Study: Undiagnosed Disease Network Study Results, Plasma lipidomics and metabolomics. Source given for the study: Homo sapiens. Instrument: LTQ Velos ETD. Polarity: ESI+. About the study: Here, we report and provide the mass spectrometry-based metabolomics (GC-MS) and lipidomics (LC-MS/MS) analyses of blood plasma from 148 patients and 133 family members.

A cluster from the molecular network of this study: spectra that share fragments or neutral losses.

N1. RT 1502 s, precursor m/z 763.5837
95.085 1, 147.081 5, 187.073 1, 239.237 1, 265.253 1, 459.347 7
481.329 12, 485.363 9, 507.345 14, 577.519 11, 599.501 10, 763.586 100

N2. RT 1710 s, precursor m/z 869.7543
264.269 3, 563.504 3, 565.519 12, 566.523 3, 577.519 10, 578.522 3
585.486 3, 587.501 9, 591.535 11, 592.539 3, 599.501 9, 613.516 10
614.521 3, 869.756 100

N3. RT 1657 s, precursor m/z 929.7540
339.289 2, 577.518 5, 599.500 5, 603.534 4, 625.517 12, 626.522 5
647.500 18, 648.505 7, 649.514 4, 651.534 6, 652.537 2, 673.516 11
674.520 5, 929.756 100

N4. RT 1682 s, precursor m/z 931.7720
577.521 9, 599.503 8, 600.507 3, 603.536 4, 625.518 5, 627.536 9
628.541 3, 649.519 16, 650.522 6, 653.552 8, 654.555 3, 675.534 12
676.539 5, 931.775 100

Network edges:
N4 - N3: 2.018 (+H2)
N4 - N2: 62.018 (+C5H2)
N2 - N1: 106.171 (+C7H22)

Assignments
N4: Ion C59H104NaO6+, likely [M+Na]+ of C59H104O6; structure open.
N3: Ion C59H102NaO6+, likely [M+Na]+ of C59H102O6; structure open.
N2: Ion C54H102NaO6+, likely [M+Na]+ of C54H102O6; structure open.
N1: Ion C47H80NaO6+, likely [M+Na]+ of C47H80O6; structure open. This ion alone may not settle the call.
